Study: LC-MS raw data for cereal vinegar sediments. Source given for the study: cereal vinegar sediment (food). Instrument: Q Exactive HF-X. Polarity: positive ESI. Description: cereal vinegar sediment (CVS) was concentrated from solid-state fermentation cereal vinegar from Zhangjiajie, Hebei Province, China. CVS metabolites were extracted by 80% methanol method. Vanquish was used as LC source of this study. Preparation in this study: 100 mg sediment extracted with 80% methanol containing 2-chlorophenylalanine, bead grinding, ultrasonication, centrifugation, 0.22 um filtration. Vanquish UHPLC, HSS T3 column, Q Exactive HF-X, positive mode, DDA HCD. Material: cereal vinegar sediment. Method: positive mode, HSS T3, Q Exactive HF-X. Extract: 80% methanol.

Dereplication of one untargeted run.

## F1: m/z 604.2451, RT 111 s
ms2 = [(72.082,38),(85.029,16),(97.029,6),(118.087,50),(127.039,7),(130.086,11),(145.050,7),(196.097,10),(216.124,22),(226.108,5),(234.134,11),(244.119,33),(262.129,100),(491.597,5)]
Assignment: Ion C23H42NO17+, likely [M+H]+ of C23H41NO17; structure open.
Fragment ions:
- 72.082 = C4H10N+
- 85.029 = C4H5O2+
- 97.029 = C5H5O2+
- 118.087 = C5H12NO2+
- 127.039 = C6H7O3+
- 130.086 = C6H12NO2+
- 145.050 = C6H9O4+
- 196.097 = C10H14NO3+
- 216.124 = C10H18NO4+
- 226.108 = C11H16NO4+
- 234.134 = C10H20NO5+
- 244.119 = C11H18NO5+
- 262.129 = C11H20NO6+

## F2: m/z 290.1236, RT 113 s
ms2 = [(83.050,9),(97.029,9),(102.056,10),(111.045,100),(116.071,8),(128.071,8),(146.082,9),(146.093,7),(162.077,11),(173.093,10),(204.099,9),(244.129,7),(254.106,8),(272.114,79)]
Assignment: Ion formula C12H20NO7+; adduct and structure open.
Fragment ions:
- 83.050 = C5H7O+
- 97.029 = C5H5O2+
- 102.056 = C4H8NO2+
- 111.045 = C6H7O2+
- 116.071 = C5H10NO2+
- 128.071 = C6H10NO2+
- 146.082 = C6H12NO3+
- 162.077 = C6H12NO4+
- 272.114 = C12H18NO6+ (H2O lost)

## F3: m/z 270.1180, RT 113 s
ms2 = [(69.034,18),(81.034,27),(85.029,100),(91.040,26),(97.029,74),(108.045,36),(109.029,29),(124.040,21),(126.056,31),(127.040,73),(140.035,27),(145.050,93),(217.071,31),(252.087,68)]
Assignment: Ion formula C9H20NO8+; adduct and structure open.
Fragment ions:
- 69.034 = C4H5O+
- 81.034 = C5H5O+
- 85.029 = C4H5O2+
- 91.040 = C3H7O3+
- 97.029 = C5H5O2+
- 109.029 = C6H5O2+
- 127.040 = C6H7O3+
- 145.050 = C6H9O4+
- 217.071 = C9H13O6+ (2 H2O + NH3 lost)

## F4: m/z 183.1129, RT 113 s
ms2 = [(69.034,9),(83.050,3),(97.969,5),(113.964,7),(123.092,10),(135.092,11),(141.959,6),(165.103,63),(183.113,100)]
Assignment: Ion C9H15N2O2+, likely [M+H]+ of C9H14N2O2; structure open.
Fragment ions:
- 69.034 = C4H5O+
- 83.050 = C5H7O+
- 123.092 = C7H11N2+ (C2H4O2 lost)
- 135.092 = C8H11N2+ (CH4O2 lost)
- 165.103 = C9H13N2O+ (H2O lost)
- 183.113 = C9H15N2O2+ (precursor)

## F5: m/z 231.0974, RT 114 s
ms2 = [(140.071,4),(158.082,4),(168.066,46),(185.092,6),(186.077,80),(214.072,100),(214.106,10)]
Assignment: Ion C9H15N2O5+, likely [M+H]+ of C9H14N2O5; structure open.
Fragment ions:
- 140.071 = C7H10NO2+ (C2H5NO3 lost)
- 158.082 = C7H12NO3+ (C2H3NO2 lost)
- 168.066 = C8H10NO3+ (CH5NO2 lost)
- 185.092 = C8H13N2O3+ (CH2O2 lost)
- 186.077 = C8H12NO4+ (CH3NO lost)
- 214.072 = C9H12NO5+ (NH3 lost)

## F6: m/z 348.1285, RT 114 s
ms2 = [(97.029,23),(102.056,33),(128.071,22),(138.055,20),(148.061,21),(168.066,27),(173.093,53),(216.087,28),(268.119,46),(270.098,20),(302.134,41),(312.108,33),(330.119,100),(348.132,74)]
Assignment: Ion formula C14H22NO9+; adduct and structure open. This ion alone may not settle the call.
Fragment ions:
- 97.029 = C5H5O2+
- 102.056 = C4H8NO2+
- 128.071 = C6H10NO2+
- 138.055 = C7H8NO2+
- 148.061 = C5H10NO4+
- 168.066 = C8H10NO3+
- 216.087 = C9H14NO5+
- 268.119 = C13H18NO5+ (CH4O4 lost)
- 270.098 = C12H16NO6+ (C2H6O3 lost)
- 312.108 = C14H18NO7+ (2 H2O lost)
- 330.119 = C14H20NO8+ (H2O lost)
- 348.132 = C14H22NO9+ (precursor)

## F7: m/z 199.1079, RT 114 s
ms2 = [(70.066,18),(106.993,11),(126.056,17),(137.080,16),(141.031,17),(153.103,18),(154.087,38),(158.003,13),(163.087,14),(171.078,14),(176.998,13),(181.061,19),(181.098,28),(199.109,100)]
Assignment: Ion formula C9H15N2O3+; adduct and structure open.
Fragment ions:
- 70.066 = C4H8N+
- 126.056 = C6H8NO2+ (C3H7NO lost)
- 141.031 = C5H5N2O3+ (C4H10 lost)
- 153.103 = C8H13N2O+ (CH2O2 lost)
- 154.087 = C8H12NO2+ (CH3NO lost)
- 163.087 = C9H11N2O+ (2 H2O lost)
- 171.078 = C7H11N2O3+ (C2H4 lost)
- 181.098 = C9H13N2O2+ (H2O lost)
- 199.109 = C9H15N2O3+ (precursor)

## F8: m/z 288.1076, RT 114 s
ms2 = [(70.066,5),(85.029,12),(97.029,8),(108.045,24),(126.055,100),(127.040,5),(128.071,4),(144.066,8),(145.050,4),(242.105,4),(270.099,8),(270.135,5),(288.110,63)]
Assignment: Ion formula C12H18NO7+; adduct and structure open.
Fragment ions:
- 70.066 = C4H8N+
- 85.029 = C4H5O2+
- 97.029 = C5H5O2+
- 108.045 = C6H6NO+
- 126.055 = C6H8NO2+
- 127.040 = C6H7O3+
- 128.071 = C6H10NO2+
- 144.066 = C6H10NO3+
- 145.050 = C6H9O4+
- 270.099 = C12H16NO6+ (H2O lost)
- 288.110 = C12H18NO7+ (precursor)

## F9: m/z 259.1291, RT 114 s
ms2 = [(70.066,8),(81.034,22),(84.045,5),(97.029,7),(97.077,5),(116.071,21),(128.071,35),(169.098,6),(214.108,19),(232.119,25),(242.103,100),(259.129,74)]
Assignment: Ion formula C11H19N2O5+; adduct and structure open.
Fragment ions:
- 70.066 = C4H8N+
- 81.034 = C5H5O+
- 84.045 = C4H6NO+
- 97.029 = C5H5O2+
- 97.077 = C5H9N2+
- 116.071 = C5H10NO2+
- 128.071 = C6H10NO2+
- 169.098 = C8H13N2O2+ (C3H6O3 lost)
- 214.108 = C10H16NO4+ (CH3NO lost)
- 232.119 = C10H18NO5+ (HCN lost)
- 242.103 = C11H16NO5+ (NH3 lost)
- 259.129 = C11H19N2O5+ (precursor)

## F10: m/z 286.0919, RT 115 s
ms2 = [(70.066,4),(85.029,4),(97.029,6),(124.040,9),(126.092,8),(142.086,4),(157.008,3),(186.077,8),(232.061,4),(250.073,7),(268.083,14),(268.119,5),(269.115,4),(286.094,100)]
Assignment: Ion formula C12H16NO7+; adduct and structure open.
Fragment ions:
- 70.066 = C4H8N+
- 85.029 = C4H5O2+
- 97.029 = C5H5O2+
- 124.040 = C6H6NO2+
- 126.092 = C7H12NO+
- 142.086 = C7H12NO2+
- 186.077 = C8H12NO4+
- 232.061 = C12H10NO4+ (3 H2O lost)
- 250.073 = C12H12NO5+ (2 H2O lost)
- 268.083 = C12H14NO6+ (H2O lost)
- 286.094 = C12H16NO7+ (precursor)

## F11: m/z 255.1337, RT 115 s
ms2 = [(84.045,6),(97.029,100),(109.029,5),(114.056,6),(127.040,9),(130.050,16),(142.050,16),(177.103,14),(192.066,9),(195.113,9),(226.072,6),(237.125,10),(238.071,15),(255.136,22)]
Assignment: Ion formula C12H19N2O4+; adduct and structure open.
Fragment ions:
- 84.045 = C4H6NO+
- 97.029 = C5H5O2+
- 109.029 = C6H5O2+
- 114.056 = C5H8NO2+
- 127.040 = C6H7O3+
- 130.050 = C5H8NO3+
- 142.050 = C6H8NO3+
- 177.103 = C10H13N2O+ (C2H6O3 lost)
- 192.066 = C10H10NO3+ (C2H9NO lost)
- 195.113 = C10H15N2O2+ (C2H4O2 lost)
- 237.125 = C12H17N2O3+ (H2O lost)
- 255.136 = C12H19N2O4+ (precursor)

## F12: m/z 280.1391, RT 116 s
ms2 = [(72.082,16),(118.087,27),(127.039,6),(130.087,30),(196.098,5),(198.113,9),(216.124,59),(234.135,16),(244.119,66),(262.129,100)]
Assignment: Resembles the [M+H]+ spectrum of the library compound (CC(C)CC(NC(C=O)C(O)C(O)C(O)CO)C(=O)O, m/z 294.1547); the precursor differs by -CH2. Formula C11H21NO7, [M+H]+. The link is tentative.
Fragment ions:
- 72.082 = C4H10N+
- 118.087 = C5H12NO2+
- 127.039 = C6H7O3+
- 196.098 = C10H14NO3+ (CH8O4 lost)
- 198.113 = C10H16NO3+ (CH6O4 lost)
- 216.124 = C10H18NO4+ (CH2O2 + H2O lost)
- 234.135 = C10H20NO5+ (CH2O2 lost)
- 244.119 = C11H18NO5+ (2 H2O lost)
- 262.129 = C11H20NO6+ (H2O lost)

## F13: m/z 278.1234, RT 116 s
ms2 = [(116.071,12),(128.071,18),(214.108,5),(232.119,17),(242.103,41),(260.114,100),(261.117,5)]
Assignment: Ion C11H20NO7+, likely [M+H]+ of C11H19NO7; structure open. Class: Carboxylic acids and derivatives.
Fragment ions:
- 116.071 = C5H10NO2+
- 128.071 = C6H10NO2+
- 214.108 = C10H16NO4+ (CH2O2 + H2O lost)
- 232.119 = C10H18NO5+ (CH2O2 lost)
- 242.103 = C11H16NO5+ (2 H2O lost)
- 260.114 = C11H18NO6+ (H2O lost)
Ranked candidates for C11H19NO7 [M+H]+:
- N-(1-Deoxy-1-fructosyl)proline, O=C(O)C1CCCN1CC1(O)OC(CO)C(O)C1O: 0.27
- O=C(O)C1CCCN1CC1(O)OCC(O)C(O)C1O: 0.16
- O=C(OCC1OC(O)C(O)C(O)C1O)C1CCCN1: 0.04
- O=CC(O)C(O)C(O)C(O)CN1CCCC1C(=O)O (in silico): 0.04
- something else: 0.49

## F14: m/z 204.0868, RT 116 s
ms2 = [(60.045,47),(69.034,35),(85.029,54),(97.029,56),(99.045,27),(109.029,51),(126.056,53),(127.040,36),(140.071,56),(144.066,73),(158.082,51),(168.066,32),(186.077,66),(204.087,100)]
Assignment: Ion formula C8H14NO5+; adduct and structure open.
Fragment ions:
- 60.045 = C2H6NO+
- 69.034 = C4H5O+
- 85.029 = C4H5O2+
- 97.029 = C5H5O2+
- 99.045 = C5H7O2+
- 109.029 = C6H5O2+ (C2H9NO3 lost)
- 126.056 = C6H8NO2+ (C2H6O3 lost)
- 127.040 = C6H7O3+ (C2H7NO2 lost)
- 140.071 = C7H10NO2+ (CH2O2 + H2O lost)
- 144.066 = C6H10NO3+ (C2H4O2 lost)
- 158.082 = C7H12NO3+ (CH2O2 lost)
- 168.066 = C8H10NO3+ (2 H2O lost)
- 186.077 = C8H12NO4+ (H2O lost)
- 204.087 = C8H14NO5+ (precursor)

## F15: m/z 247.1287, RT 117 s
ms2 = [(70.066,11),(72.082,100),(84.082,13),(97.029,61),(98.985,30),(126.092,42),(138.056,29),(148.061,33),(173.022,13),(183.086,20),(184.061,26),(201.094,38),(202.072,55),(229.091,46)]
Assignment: Ion C10H19N2O5+, likely [M+H]+ of C10H18N2O5; structure open. Class: Carboxylic acids and derivatives.
Fragment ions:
- 70.066 = C4H8N+
- 72.082 = C4H10N+
- 84.082 = C5H10N+
- 97.029 = C5H5O2+
- 126.092 = C7H12NO+
- 138.056 = C7H8NO2+
- 148.061 = C5H10NO4+ (C5H9NO lost)
- 184.061 = C8H10NO4+ (C2H9NO lost)
- 202.072 = C8H12NO5+ (C2H7N lost)

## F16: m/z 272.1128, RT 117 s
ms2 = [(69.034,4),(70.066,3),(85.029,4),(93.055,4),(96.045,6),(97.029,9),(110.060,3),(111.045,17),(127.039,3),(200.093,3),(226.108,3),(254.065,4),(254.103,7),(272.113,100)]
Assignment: Ion formula C12H18NO6+; adduct and structure open.
Fragment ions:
- 69.034 = C4H5O+
- 70.066 = C4H8N+
- 85.029 = C4H5O2+
- 93.055 = C3H9O3+
- 96.045 = C5H6NO+
- 97.029 = C5H5O2+
- 110.060 = C6H8NO+
- 111.045 = C6H7O2+
- 127.039 = C6H7O3+
- 200.093 = C9H14NO4+ (C3H4O2 lost)
- 226.108 = C11H16NO4+ (CH2O2 lost)
- 254.103 = C12H16NO5+ (H2O lost)
- 272.113 = C12H18NO6+ (precursor)

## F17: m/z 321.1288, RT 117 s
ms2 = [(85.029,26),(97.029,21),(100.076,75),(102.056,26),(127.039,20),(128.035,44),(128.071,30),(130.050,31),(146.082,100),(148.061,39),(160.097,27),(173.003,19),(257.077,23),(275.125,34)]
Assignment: Ion C12H21N2O8+, likely [M+H]+ of C12H20N2O8; structure open.
Fragment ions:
- 85.029 = C4H5O2+
- 97.029 = C5H5O2+
- 100.076 = C5H10NO+
- 102.056 = C4H8NO2+
- 127.039 = C6H7O3+
- 128.035 = C5H6NO3+
- 128.071 = C6H10NO2+
- 130.050 = C5H8NO3+
- 146.082 = C6H12NO3+
- 148.061 = C5H10NO4+
- 160.097 = C7H14NO3+
- 257.077 = C10H13N2O6+ (C2H8O2 lost)
- 275.125 = C11H19N2O6+ (CH2O2 lost)

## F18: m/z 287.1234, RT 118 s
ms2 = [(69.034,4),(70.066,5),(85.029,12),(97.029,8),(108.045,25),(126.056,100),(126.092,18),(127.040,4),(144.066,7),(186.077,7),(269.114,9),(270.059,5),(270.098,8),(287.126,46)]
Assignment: Ion formula C12H19N2O6+; adduct and structure open.
Fragment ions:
- 69.034 = C4H5O+
- 70.066 = C4H8N+
- 85.029 = C4H5O2+
- 97.029 = C5H5O2+
- 108.045 = C6H6NO+
- 126.056 = C6H8NO2+
- 126.092 = C7H12NO+
- 127.040 = C6H7O3+
- 144.066 = C6H10NO3+
- 186.077 = C8H12NO4+
- 269.114 = C12H17N2O5+ (H2O lost)
- 270.098 = C12H16NO6+ (NH3 lost)
- 287.126 = C12H19N2O6+ (precursor)

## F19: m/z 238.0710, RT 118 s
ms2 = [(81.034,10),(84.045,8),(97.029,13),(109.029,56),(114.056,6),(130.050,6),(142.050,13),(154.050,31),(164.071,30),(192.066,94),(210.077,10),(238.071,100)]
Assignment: Ion formula C11H12NO5+; adduct and structure open. Class: Carboxylic acids and derivatives.
Fragment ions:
- 81.034 = C5H5O+
- 84.045 = C4H6NO+
- 97.029 = C5H5O2+
- 109.029 = C6H5O2+
- 114.056 = C5H8NO2+
- 130.050 = C5H8NO3+
- 142.050 = C6H8NO3+ (C5H4O2 lost)
- 154.050 = C7H8NO3+ (C4H4O2 lost)
- 164.071 = C9H10NO2+ (C2H2O3 lost)
- 192.066 = C10H10NO3+ (CH2O2 lost)
- 210.077 = C10H12NO4+ (CO lost)
- 238.071 = C11H12NO5+ (precursor)

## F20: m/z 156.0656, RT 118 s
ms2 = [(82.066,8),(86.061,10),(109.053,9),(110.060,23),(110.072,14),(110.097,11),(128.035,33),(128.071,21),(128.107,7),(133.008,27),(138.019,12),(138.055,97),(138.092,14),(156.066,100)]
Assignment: Ion formula C7H10NO3+; adduct and structure open.
Fragment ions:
- 82.066 = C5H8N+ (C2H2O3 lost)
- 86.061 = C4H8NO+ (C3H2O2 lost)
- 110.060 = C6H8NO+ (CH2O2 lost)
- 128.035 = C5H6NO3+ (C2H4 lost)
- 128.071 = C6H10NO2+ (CO lost)
- 138.055 = C7H8NO2+ (H2O lost)
- 156.066 = C7H10NO3+ (precursor)

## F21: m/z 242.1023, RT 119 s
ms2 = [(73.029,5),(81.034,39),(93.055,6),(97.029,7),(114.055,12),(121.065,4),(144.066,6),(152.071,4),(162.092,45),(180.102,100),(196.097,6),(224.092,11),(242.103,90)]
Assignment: Ion formula C11H16NO5+; adduct and structure open. Class: Carboxylic acids and derivatives.
Fragment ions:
- 73.029 = C3H5O2+
- 81.034 = C5H5O+
- 93.055 = C3H9O3+
- 97.029 = C5H5O2+
- 114.055 = C5H8NO2+
- 121.065 = C8H9O+
- 144.066 = C6H10NO3+ (C5H6O2 lost)
- 152.071 = C8H10NO2+ (C3H6O3 lost)
- 162.092 = C10H12NO+ (CH4O4 lost)
- 180.102 = C10H14NO2+ (CH2O3 lost)
- 196.097 = C10H14NO3+ (CH2O2 lost)
- 224.092 = C11H14NO4+ (H2O lost)
- 242.103 = C11H16NO5+ (precursor)

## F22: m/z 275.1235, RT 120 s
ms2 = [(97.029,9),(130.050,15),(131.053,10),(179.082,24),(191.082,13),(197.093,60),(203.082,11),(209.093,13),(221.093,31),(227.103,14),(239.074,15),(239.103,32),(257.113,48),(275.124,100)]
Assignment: Ion C11H19N2O6+, likely [M+H]+ of C11H18N2O6; structure open.
Fragment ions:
- 97.029 = C5H5O2+
- 130.050 = C5H8NO3+
- 179.082 = C9H11N2O2+ (C2H8O4 lost)
- 191.082 = C10H11N2O2+ (CH8O4 lost)
- 197.093 = C9H13N2O3+ (C2H6O3 lost)
- 203.082 = C11H11N2O2+ (H8O4 lost)
- 209.093 = C10H13N2O3+ (CH6O3 lost)
- 221.093 = C11H13N2O3+ (3 H2O lost)
- 227.103 = C10H15N2O4+ (CH4O2 lost)
- 239.103 = C11H15N2O4+ (2 H2O lost)
- 275.124 = C11H19N2O6+ (precursor)

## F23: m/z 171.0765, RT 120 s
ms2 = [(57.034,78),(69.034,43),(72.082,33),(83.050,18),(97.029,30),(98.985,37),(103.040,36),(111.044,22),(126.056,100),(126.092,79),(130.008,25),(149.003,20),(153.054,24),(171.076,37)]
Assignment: Ion formula C7H11N2O3+; adduct and structure open.
Fragment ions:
- 57.034 = C3H5O+
- 69.034 = C4H5O+
- 72.082 = C4H10N+ (C3HNO3 lost)
- 83.050 = C5H7O+ (C2H4N2O2 lost)
- 97.029 = C5H5O2+ (C2H6N2O lost)
- 103.040 = C4H7O3+ (C3H4N2 lost)
- 111.044 = C6H7O2+ (CH4N2O lost)
- 126.056 = C6H8NO2+ (CH3NO lost)
- 171.076 = C7H11N2O3+ (precursor)

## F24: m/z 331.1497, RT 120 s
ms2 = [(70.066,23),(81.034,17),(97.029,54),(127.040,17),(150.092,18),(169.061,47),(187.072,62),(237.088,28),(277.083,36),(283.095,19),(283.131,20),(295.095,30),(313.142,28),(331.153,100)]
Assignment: Best ion formula, uncertain: C14H23N2O7+.
Fragment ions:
- 70.066 = C4H8N+
- 81.034 = C5H5O+
- 97.029 = C5H5O2+
- 127.040 = C6H7O3+
- 150.092 = C9H12NO+
- 169.061 = C7H9N2O3+
- 187.072 = C7H11N2O4+
- 237.088 = C11H13N2O4+ (C3H10O3 lost)
- 283.095 = C12H15N2O6+ (C2H8O lost)
- 283.131 = C13H19N2O5+ (CH4O2 lost)
- 313.142 = C14H21N2O6+ (H2O lost)
- 331.153 = C14H23N2O7+ (precursor)

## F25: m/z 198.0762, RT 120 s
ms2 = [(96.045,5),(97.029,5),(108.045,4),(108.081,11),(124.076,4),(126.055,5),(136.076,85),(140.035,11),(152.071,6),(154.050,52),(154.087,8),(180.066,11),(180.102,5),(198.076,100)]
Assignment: Ion formula C9H12NO4+; adduct and structure open.
Fragment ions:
- 96.045 = C5H6NO+
- 97.029 = C5H5O2+
- 108.045 = C6H6NO+ (C3H6O3 lost)
- 108.081 = C7H10N+ (C2H2O4 lost)
- 124.076 = C7H10NO+ (C2H2O3 lost)
- 126.055 = C6H8NO2+ (C3H4O2 lost)
- 136.076 = C8H10NO+ (CH2O3 lost)
- 140.035 = C6H6NO3+ (C3H6O lost)
- 152.071 = C8H10NO2+ (CH2O2 lost)
- 154.050 = C7H8NO3+ (C2H4O lost)
- 154.087 = C8H12NO2+ (CO2 lost)
- 180.066 = C9H10NO3+ (H2O lost)
- 198.076 = C9H12NO4+ (precursor)

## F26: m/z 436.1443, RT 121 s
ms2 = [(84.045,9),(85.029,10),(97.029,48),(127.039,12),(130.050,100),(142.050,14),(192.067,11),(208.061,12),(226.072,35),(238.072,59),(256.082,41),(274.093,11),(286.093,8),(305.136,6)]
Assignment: Ion formula C17H26NO12+; adduct and structure open.
Fragment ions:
- 84.045 = C4H6NO+
- 85.029 = C4H5O2+
- 97.029 = C5H5O2+
- 127.039 = C6H7O3+
- 130.050 = C5H8NO3+
- 142.050 = C6H8NO3+
- 192.067 = C10H10NO3+
- 208.061 = C10H10NO4+
- 226.072 = C10H12NO5+
- 238.072 = C11H12NO5+
- 256.082 = C11H14NO6+
- 274.093 = C11H16NO7+
- 286.093 = C12H16NO7+

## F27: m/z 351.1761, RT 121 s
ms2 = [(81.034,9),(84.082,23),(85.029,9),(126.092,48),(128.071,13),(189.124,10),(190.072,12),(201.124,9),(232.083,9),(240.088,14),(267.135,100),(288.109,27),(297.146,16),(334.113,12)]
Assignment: Ion C14H27N2O8+, likely [M+H]+ of C14H26N2O8; structure open.
Fragment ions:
- 81.034 = C5H5O+
- 84.082 = C5H10N+
- 85.029 = C4H5O2+
- 126.092 = C7H12NO+
- 128.071 = C6H10NO2+
- 189.124 = C8H17N2O3+
- 190.072 = C7H12NO5+
- 201.124 = C9H17N2O3+
- 232.083 = C9H14NO6+
- 240.088 = C11H14NO5+
- 267.135 = C13H19N2O4+ (CH8O4 lost)
- 288.109 = C12H18NO7+ (C2H9NO lost)
- 297.146 = C14H21N2O5+ (3 H2O lost)

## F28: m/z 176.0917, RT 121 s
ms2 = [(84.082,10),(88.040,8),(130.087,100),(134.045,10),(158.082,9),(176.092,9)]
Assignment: Ion C7H14NO4+, likely [M+H]+ of C7H13NO4; structure open. Class: Carboxylic acids and derivatives.
Fragment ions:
- 84.082 = C5H10N+ (C2H4O4 lost)
- 88.040 = C3H6NO2+ (C4H8O2 lost)
- 130.087 = C6H12NO2+ (CH2O2 lost)
- 134.045 = C4H8NO4+ (C3H6 lost)
- 158.082 = C7H12NO3+ (H2O lost)
- 176.092 = C7H14NO4+ (precursor)
Ranked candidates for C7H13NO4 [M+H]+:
- 2-(dimethylamino)pentanedioic acid, CN(C)C(CCC(=O)O)C(=O)O: 0.19
- 2-(ethylamino)pentanedioic acid, CCNC(CCC(=O)O)C(=O)O: 0.03
- something else: 0.78

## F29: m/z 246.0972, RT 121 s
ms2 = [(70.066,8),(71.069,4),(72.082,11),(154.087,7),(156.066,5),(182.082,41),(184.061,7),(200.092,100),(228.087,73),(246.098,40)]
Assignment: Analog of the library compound (O=C(O)C1CCCN1CC(O)C(O)C(O)CO); mass difference -4.0313, -H4. Ion C10H16NO6+, neutral C10H15NO6. The formula is firmer than the structure.
Fragment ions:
- 70.066 = C4H8N+
- 182.082 = C9H12NO3+ (CH2O2 + H2O lost)
- 200.092 = C9H14NO4+ (CH2O2 lost)
- 228.087 = C10H14NO5+ (H2O lost)
- 246.098 = C10H16NO6+ (precursor)

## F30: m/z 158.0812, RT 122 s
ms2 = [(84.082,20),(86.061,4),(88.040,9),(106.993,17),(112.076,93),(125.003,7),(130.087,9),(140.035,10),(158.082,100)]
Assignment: Ion formula C7H12NO3+; adduct and structure open.
Fragment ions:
- 84.082 = C5H10N+ (C2H2O3 lost)
- 86.061 = C4H8NO+ (C3H4O2 lost)
- 88.040 = C3H6NO2+ (C4H6O lost)
- 112.076 = C6H10NO+ (CH2O2 lost)
- 130.087 = C6H12NO2+ (CO lost)
- 158.082 = C7H12NO3+ (precursor)

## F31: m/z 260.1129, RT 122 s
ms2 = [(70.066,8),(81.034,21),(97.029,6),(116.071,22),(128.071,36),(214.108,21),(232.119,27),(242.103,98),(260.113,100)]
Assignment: Ion formula C11H18NO6+; adduct and structure open. Class: Carboxylic acids and derivatives.
Fragment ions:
- 70.066 = C4H8N+
- 81.034 = C5H5O+
- 97.029 = C5H5O2+
- 116.071 = C5H10NO2+
- 128.071 = C6H10NO2+
- 214.108 = C10H16NO4+ (CH2O2 lost)
- 232.119 = C10H18NO5+ (CO lost)
- 242.103 = C11H16NO5+ (H2O lost)
- 260.113 = C11H18NO6+ (precursor)

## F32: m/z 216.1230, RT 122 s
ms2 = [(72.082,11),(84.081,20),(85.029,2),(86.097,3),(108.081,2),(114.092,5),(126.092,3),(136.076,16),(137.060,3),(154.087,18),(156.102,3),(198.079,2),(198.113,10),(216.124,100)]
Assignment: Ion formula C10H18NO4+; adduct and structure open.
Fragment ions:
- 72.082 = C4H10N+
- 84.081 = C5H10N+
- 85.029 = C4H5O2+
- 86.097 = C5H12N+
- 108.081 = C7H10N+
- 114.092 = C6H12NO+
- 126.092 = C7H12NO+ (C3H6O3 lost)
- 136.076 = C8H10NO+ (C2H8O3 lost)
- 137.060 = C8H9O2+ (C2H9NO2 lost)
- 154.087 = C8H12NO2+ (C2H6O2 lost)
- 156.102 = C8H14NO2+ (C2H4O2 lost)
- 198.113 = C10H16NO3+ (H2O lost)
- 216.124 = C10H18NO4+ (precursor)

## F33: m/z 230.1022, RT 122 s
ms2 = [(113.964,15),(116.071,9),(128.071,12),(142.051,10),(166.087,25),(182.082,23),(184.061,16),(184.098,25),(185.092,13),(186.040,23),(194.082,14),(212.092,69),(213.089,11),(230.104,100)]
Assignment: Ion C10H16NO5+, likely [M+H]+ of C10H15NO5; structure open.
Fragment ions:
- 116.071 = C5H10NO2+
- 128.071 = C6H10NO2+
- 142.051 = C6H8NO3+ (C4H8O2 lost)
- 166.087 = C9H12NO2+ (CH2O2 + H2O lost)
- 182.082 = C9H12NO3+ (CH4O2 lost)
- 184.061 = C8H10NO4+ (C2H6O lost)
- 184.098 = C9H14NO3+ (CH2O2 lost)
- 186.040 = C7H8NO5+ (C3H8 lost)
- 194.082 = C10H12NO3+ (2 H2O lost)
- 212.092 = C10H14NO4+ (H2O lost)
- 230.104 = C10H16NO5+ (precursor)
